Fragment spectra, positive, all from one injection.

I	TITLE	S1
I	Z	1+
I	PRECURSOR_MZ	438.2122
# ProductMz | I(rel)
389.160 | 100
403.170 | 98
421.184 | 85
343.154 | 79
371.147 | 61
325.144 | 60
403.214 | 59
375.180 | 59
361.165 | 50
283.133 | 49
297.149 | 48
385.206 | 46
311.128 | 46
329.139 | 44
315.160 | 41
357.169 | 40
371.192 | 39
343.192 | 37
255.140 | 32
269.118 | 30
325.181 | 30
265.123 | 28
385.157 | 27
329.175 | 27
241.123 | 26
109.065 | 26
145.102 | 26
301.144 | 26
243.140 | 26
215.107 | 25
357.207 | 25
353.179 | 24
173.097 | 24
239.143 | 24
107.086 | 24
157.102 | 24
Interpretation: C22H32NO8+; most likely C22H28O8 as [M+NH4]+. No structure assigned. Likely class: Prenol lipids. Estimated probability 0.95. tR 457 s.

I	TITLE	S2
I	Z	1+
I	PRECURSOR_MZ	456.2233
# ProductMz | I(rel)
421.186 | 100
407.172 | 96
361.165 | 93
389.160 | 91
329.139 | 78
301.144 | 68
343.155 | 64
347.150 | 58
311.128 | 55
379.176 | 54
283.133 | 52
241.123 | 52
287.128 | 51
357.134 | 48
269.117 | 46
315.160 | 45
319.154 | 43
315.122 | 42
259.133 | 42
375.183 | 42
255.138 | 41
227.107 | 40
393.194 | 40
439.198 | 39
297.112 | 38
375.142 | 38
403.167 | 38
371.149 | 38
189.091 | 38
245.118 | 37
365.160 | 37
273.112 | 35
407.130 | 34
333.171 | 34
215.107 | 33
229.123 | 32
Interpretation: C22H34NO9+; most likely C22H30O9 as [M+NH4]+. No structure assigned. Estimated probability 0.97. tR 455 s.

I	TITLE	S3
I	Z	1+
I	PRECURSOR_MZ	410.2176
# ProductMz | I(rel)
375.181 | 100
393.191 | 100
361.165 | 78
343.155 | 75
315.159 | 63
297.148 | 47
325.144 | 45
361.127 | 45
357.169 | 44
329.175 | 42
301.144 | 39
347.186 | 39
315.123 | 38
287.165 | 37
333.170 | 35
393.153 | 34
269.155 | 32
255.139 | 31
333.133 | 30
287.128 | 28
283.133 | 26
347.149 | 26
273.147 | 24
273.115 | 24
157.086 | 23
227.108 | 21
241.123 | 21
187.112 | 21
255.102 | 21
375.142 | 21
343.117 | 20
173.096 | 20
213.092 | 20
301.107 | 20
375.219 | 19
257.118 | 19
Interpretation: C21H32NO7+; most likely C21H28O7 as [M+NH4]+. No structure assigned. Estimated probability 0.98. tR 466 s.

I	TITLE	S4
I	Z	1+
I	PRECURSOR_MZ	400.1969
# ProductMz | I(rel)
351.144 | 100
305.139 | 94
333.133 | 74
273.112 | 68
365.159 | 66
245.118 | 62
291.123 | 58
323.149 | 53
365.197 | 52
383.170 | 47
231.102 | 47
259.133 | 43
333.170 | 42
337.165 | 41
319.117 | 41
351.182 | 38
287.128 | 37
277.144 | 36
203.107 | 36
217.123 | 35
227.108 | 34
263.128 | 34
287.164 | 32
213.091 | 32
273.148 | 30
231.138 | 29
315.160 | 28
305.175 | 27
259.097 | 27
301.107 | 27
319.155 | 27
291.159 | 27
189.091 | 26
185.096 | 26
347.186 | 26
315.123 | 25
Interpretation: C19H30NO8+; most likely C19H26O8 as [M+NH4]+. No structure assigned. Estimated probability 0.98. tR 463 s.

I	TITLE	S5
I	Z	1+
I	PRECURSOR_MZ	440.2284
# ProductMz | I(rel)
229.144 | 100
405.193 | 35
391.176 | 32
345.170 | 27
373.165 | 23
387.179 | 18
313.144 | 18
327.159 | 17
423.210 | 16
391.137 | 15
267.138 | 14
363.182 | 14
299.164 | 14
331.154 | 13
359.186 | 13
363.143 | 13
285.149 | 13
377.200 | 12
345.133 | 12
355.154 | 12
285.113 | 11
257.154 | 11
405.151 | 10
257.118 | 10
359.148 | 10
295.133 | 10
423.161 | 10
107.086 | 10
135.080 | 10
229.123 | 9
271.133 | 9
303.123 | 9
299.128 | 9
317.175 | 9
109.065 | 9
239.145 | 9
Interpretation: C22H34NO8+; most likely C22H30O8 as [M+NH4]+. No structure assigned. Estimated probability 0.96. tR 457 s.

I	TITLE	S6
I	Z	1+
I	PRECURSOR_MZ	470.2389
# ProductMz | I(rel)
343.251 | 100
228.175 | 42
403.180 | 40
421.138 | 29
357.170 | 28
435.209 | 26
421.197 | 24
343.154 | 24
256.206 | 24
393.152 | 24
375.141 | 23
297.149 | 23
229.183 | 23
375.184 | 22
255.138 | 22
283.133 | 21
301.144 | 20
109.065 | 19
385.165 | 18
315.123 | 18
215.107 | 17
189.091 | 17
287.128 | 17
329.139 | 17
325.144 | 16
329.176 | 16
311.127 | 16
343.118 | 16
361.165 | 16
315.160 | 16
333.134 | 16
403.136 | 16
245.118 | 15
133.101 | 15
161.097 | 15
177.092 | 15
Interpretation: The ion is C23H36NO9+. Estimated probability 1.00. tR 458 s.

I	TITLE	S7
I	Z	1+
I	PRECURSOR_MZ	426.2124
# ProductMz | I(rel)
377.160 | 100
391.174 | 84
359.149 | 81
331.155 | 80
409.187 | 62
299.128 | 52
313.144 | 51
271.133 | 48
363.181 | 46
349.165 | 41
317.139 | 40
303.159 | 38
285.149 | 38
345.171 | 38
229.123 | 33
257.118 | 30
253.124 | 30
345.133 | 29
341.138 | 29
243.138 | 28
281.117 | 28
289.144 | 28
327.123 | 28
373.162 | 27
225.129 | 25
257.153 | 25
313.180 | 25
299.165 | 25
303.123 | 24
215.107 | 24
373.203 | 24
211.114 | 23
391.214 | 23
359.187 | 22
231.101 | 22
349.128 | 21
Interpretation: C21H32NO8+; most likely C21H28O8 as [M+NH4]+. No structure assigned. Estimated probability 0.96. tR 461 s.

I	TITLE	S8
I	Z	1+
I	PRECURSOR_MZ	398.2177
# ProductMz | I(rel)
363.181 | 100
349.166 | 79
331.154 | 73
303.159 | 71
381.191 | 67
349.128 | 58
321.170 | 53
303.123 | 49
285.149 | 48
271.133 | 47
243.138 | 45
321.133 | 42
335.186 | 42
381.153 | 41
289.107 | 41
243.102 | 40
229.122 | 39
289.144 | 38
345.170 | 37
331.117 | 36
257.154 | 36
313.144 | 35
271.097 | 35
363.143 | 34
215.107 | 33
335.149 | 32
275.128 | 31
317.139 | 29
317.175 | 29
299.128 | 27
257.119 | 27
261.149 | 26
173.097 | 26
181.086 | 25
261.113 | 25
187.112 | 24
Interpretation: C20H32NO7+; most likely C20H28O7 as [M+NH4]+. No structure assigned. Estimated probability 0.99. tR 457 s.

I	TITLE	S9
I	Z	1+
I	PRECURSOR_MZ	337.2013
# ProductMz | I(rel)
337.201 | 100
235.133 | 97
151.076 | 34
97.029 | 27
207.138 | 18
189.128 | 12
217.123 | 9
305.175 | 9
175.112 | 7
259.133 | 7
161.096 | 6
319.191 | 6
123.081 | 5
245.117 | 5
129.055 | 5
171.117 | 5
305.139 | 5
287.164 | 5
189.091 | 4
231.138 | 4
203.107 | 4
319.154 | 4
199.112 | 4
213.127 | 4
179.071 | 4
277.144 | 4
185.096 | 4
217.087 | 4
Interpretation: The ion is C19H29O5+. Estimated probability 0.99. tR 458 s.

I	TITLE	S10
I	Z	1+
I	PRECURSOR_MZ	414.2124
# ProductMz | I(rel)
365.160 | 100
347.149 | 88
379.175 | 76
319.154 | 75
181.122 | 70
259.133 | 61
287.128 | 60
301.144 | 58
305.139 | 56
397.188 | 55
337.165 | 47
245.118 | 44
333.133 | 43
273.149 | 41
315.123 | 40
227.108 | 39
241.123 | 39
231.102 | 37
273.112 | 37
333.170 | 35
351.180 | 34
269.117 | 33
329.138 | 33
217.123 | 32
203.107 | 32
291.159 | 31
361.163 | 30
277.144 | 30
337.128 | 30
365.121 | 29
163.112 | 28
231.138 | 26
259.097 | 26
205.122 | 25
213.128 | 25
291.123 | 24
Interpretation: C20H32NO8+; most likely C20H28O8 as [M+NH4]+. No structure assigned. Estimated probability 0.97. tR 460 s.

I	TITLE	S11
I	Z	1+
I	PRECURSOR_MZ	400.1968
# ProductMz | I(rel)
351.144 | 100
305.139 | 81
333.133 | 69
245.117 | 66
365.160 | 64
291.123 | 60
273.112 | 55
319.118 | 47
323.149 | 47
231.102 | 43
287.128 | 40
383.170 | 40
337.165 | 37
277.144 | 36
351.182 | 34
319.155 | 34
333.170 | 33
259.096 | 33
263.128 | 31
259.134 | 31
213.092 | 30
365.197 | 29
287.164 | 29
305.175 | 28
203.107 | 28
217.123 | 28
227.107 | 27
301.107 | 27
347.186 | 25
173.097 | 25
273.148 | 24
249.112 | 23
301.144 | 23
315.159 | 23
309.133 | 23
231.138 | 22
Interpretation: C19H30NO8+; most likely C19H26O8 as [M+NH4]+. No structure assigned. Estimated probability 0.98. tR 455 s.

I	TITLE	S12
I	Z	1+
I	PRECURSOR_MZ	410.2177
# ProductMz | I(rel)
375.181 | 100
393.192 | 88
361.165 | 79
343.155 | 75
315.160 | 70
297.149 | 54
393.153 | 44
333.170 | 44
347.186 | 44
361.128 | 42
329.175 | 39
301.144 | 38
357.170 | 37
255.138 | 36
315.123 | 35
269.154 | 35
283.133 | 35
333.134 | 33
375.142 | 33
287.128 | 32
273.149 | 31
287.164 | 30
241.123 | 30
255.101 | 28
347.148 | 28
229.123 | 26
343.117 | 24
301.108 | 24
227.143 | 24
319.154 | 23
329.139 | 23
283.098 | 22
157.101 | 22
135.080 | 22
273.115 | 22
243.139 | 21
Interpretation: C21H32NO7+; most likely C21H28O7 as [M+NH4]+. No structure assigned. Estimated probability 0.99. tR 457 s.

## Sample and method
Source given for the study: Ocean Environmental Samples
Acquired on: Q Exactive
Method: Q Exactive LC-MS
Title: 220420 PlumesBlooms EnvMetabOrbi
MassIVE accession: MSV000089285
